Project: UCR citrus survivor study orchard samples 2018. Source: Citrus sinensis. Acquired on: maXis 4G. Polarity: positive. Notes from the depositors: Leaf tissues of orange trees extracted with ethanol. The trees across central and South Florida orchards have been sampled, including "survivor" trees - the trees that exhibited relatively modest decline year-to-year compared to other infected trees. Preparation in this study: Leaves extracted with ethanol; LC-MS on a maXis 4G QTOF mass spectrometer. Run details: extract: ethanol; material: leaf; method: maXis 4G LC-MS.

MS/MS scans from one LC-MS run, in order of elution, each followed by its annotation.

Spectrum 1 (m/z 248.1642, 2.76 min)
strong (>30%): 248.1648 [C15H22NO2+ (precursor)]
medium (5-30%): 107.0848 [C8H11+] 133.1002 [C10H13+] 136.1117 [C9H14N+] 151.0623 [C8H9NO2+•] 166.0852 [C9H12NO2+ (C6H10 lost)] 178.0860 [C10H12NO2+ (C5H10 lost)] 181.1091 [C10H15NO2+•] 182.1172 [C10H16NO2+ (C5H6 lost)]
weak (<5%): 81.0714 93.0693 [C7H9+] 96.0800 [C6H10N+] 100.0766 105.0688 [C8H9+] 114.0542 [C5H8NO2+] 116.0694 [C5H10NO2+] 119.0846 [C9H11+] 120.0790 121.0991 128.0696 [C6H10NO2+] 134.1004 135.1168 [C10H15+] 146.0949 [C10H12N+] 152.0656 160.1123 [C11H14N+ (C4H8O2 lost)] 161.0973 164.0721 167.0852 [C13H11+ (C2H11NO2 lost)] 168.1017 [C9H14NO2+ (C6H8 lost)] 179.0907 180.1030 188.1420 [C13H18N+ (C2H4O2 lost)] 192.1028 194.1178 202.1589 [C14H20N+ (CH2O2 lost)] 233.1376
Annotation?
C15H22NO2+; most likely C15H21NO2 as [M+H]+. No structure assigned. (p = 0.90)

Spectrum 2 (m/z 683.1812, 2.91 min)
strong (>30%): 377.0859 [C18H17O9+]
medium (5-30%): 127.0381 [C6H7O3+] 319.0435 [C15H11O8+] 347.0393 [C16H11O9+] 362.0630 378.0892
weak (<5%): 145.0489 [C6H9O4+] 344.0527
Identity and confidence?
C30H35O18+; most likely C30H34O18 as [M+H]+. No structure assigned. (p = 0.94)

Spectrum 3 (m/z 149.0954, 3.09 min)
strong (>30%): 121.1003 [C9H13+ (CO lost)] 149.0960 [C10H13O+ (precursor)]
medium (5-30%): 91.0538 [C7H7+ (C3H6O lost)] 93.0696 [C7H9+ (C3H4O lost)] 105.0687 [C8H9+ (C2H4O lost)] 119.0866 121.0672 133.0802
weak (<5%): 79.0531 [C6H7+ (C4H6O lost)] 83.0504 89.0390 [C7H5+ (C3H8O lost)] 92.0549 106.0746 107.0867 110.0724 115.0551 116.0605 116.1548 120.0536 126.0358 129.0697 131.0847 [C10H11+ (H2O lost)] 132.0932 134.0724
Which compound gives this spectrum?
The ion is C10H13O+. (p = 1.00)
